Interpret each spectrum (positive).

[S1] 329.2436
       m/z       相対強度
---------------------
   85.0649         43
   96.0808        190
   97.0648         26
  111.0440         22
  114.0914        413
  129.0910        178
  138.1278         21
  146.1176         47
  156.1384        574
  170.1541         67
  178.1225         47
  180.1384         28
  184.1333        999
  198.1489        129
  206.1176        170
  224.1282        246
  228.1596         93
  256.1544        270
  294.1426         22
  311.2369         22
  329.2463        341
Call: Ion C17H33N2O4+, likely [M+H]+ of C17H32N2O4; structure open. Confidence 0.98. RT 390 s.
Annotated peaks: 329.2463: C17H33N2O4+ (precursor); 256.1544: C13H22NO4+; 228.1596: C12H22NO3+; 198.1489: C11H20NO2+; 184.1333: C10H18NO2+; 178.1225: C11H16NO+; 170.1541: C10H20NO+; 156.1384: C9H18NO+; 146.1176: C7H16NO2+; 129.0910: C7H13O2+; 114.0914: C6H12NO+; 96.0808: C6H10N+; 85.0649: C5H9O+
Chance of each structure for C17H32N2O4 [M+H]+: CCCCNC(=O)CCCCC(=O)NCCCCCC(=O)OC (in silico) (0.13); other (0.87)

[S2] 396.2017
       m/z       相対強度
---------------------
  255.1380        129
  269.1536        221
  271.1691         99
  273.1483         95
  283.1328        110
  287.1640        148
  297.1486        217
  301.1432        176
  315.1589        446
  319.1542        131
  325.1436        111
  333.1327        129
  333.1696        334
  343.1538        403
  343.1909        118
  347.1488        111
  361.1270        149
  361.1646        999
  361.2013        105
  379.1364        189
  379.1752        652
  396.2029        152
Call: Ion C20H30NO7+, likely [M+NH4]+ of C20H26O7; structure open. Confidence 0.99. RT 391 s.
Annotated peaks: 396.2029: C20H30NO7+ (precursor); 379.1752: C20H27O7+; 361.1646: C20H25O6+; 347.1488: C19H23O6+; 343.1538: C20H23O5+; 333.1696: C19H25O5+; 333.1327: C18H21O6+; 325.1436: C20H21O4+; 319.1542: C18H23O5+; 315.1589: C19H23O4+; 301.1432: C18H21O4+; 297.1486: C19H21O3+; 287.1640: C18H23O3+; 283.1328: C18H19O3+; 273.1483: C17H21O3+; 271.1691: C18H23O2+; 269.1536: C18H21O2+; 255.1380: C17H19O2+

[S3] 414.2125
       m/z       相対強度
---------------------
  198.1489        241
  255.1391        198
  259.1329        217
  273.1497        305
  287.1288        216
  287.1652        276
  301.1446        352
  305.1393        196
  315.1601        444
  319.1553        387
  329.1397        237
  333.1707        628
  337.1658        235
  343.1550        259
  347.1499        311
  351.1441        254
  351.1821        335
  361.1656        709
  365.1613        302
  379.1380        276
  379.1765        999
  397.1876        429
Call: Ion formula C20H32NO8+; adduct and structure open. Confidence 0.99. RT 393 s.
Annotated peaks: 379.1765: C20H27O7+; 361.1656: C20H25O6+; 351.1441: C18H23O7+; 347.1499: C19H23O6+; 343.1550: C20H23O5+; 337.1658: C18H25O6+; 333.1707: C19H25O5+; 315.1601: C19H23O4+; 305.1393: C17H21O5+; 301.1446: C18H21O4+; 287.1652: C18H23O3+; 287.1288: C17H19O4+; 198.1489: C11H20NO2+

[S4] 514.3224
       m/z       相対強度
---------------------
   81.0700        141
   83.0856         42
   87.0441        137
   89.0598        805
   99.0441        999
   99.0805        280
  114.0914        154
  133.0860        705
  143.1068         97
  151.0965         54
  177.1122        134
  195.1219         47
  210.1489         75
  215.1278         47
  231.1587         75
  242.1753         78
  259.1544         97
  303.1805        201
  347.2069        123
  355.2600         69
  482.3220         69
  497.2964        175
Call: Ion C23H48NO11+, likely [M+NH4]+ of C23H44O11; structure open. Confidence 0.95. RT 393 s.
Annotated peaks: 497.2964: C23H45O11+; 259.1544: C13H23O5+; 242.1753: C13H24NO3+; 231.1587: C12H23O4+; 215.1278: C11H19O4+; 210.1489: C12H20NO2+; 195.1219: C8H19O5+; 177.1122: C8H17O4+; 151.0965: C6H15O4+; 143.1068: C8H15O2+; 133.0860: C6H13O3+; 99.0805: C6H11O+; 99.0441: C5H7O2+; 89.0598: C4H9O2+; 87.0441: C4H7O2+; 83.0856: C6H11+; 81.0700: C6H9+

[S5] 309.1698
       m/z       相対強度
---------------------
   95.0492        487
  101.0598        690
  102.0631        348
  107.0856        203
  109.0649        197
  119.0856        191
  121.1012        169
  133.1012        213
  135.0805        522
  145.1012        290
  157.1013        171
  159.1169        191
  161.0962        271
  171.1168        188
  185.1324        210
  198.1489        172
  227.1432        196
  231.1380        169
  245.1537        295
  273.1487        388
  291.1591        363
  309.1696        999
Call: Ion C17H25O5+, likely [M+H]+ of C17H24O5; structure open. Confidence 0.82. RT 393 s.
Annotated peaks: 309.1696: C17H25O5+ (precursor); 291.1591: C17H23O4+; 273.1487: C17H21O3+; 245.1537: C16H21O2+; 231.1380: C15H19O2+; 227.1432: C16H19O+; 185.1324: C14H17+; 171.1168: C13H15+; 161.0962: C11H13O+; 159.1169: C12H15+; 157.1013: C12H13+; 145.1012: C11H13+; 135.0805: C9H11O+; 133.1012: C10H13+; 121.1012: C9H13+; 119.0856: C9H11+; 109.0649: C7H9O+; 107.0856: C8H11+; 101.0598: C5H9O2+; 95.0492: C6H7O+

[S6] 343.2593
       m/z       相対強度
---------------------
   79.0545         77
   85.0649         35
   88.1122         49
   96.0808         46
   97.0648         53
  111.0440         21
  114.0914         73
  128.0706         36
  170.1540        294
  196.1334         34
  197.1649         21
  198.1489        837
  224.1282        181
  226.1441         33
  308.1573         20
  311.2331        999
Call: Ion C18H35N2O4+, likely [M+H]+ of C18H34N2O4; structure open. Confidence 0.99. RT 394 s.
Annotated peaks: 311.2331: C17H31N2O3+; 198.1489: C11H20NO2+; 170.1540: C10H20NO+; 114.0914: C6H12NO+; 97.0648: C6H9O+; 96.0808: C6H10N+; 88.1122: C5H14N+; 79.0545: C6H7+

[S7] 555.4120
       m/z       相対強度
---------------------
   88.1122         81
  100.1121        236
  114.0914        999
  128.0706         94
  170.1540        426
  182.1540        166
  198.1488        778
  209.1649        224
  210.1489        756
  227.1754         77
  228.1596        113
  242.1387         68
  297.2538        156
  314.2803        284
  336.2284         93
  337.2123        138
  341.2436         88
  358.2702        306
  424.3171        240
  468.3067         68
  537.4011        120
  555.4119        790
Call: Ion C29H55N4O6+, likely [M+H]+ of C29H54N4O6; structure open. Confidence 0.99. RT 395 s.
Annotated peaks: 555.4119: C29H55N4O6+ (precursor); 537.4011: C29H53N4O5+; 468.3067: C24H42N3O6+; 424.3171: C23H42N3O4+; 358.2702: C18H36N3O4+; 341.2436: C18H33N2O4+; 337.2123: C18H29N2O4+; 336.2284: C18H30N3O3+; 314.2803: C17H36N3O2+; 297.2538: C17H33N2O2+; 242.1387: C12H20NO4+; 228.1596: C12H22NO3+; 227.1754: C12H23N2O2+; 210.1489: C12H20NO2+; 209.1649: C12H21N2O+; 198.1488: C11H20NO2+; 182.1540: C11H20NO+; 170.1540: C10H20NO+; 128.0706: C6H10NO2+; 114.0914: C6H12NO+; 100.1121: C6H14N+; 88.1122: C5H14N+

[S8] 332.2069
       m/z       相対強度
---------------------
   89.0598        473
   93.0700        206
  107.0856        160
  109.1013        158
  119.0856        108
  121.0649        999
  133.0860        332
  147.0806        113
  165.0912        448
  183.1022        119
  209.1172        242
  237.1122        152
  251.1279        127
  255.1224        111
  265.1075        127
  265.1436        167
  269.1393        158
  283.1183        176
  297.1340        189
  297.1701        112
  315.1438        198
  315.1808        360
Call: Ion C16H30NO6+, likely [M+NH4]+ of C16H26O6; structure open. Confidence 0.98. RT 396 s.
Annotated peaks: 315.1808: C16H27O6+; 297.1701: C16H25O5+; 269.1393: C14H21O5+; 265.1436: C15H21O4+; 255.1224: C13H19O5+; 251.1279: C14H19O4+; 237.1122: C13H17O4+; 183.1022: C10H15O3+; 165.0912: C10H13O2+; 147.0806: C10H11O+; 133.0860: C6H13O3+; 121.0649: C8H9O+; 119.0856: C9H11+; 109.1013: C8H13+; 107.0856: C8H11+; 93.0700: C7H9+; 89.0598: C4H9O2+
Chance of each structure for C16H26O6 [M+NH4]+: 2-[2-[2-[2-(2-phenoxyethoxy)ethoxy]ethoxy]ethoxy]ethanol, OCCOCCOCCOCCOCCOc1ccccc1 (0.44); 2,5,8,11,14,17-hexaoxabicyclo[16.4.0]docosa-19,21-diene, C1=CC2OCCOCCOCCOCCOCCOC2C=C1 (0.03); other (0.53)

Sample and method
Source given for the study: environmental samples
Acquired on: Q Exactive
Study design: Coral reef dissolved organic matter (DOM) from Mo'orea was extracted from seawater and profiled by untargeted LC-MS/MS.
Method: Q Exactive LC-MS/MS, PPL extract
Material: seawater DOM (PPL extract)
Setting: coral reef, Mo'orea
Data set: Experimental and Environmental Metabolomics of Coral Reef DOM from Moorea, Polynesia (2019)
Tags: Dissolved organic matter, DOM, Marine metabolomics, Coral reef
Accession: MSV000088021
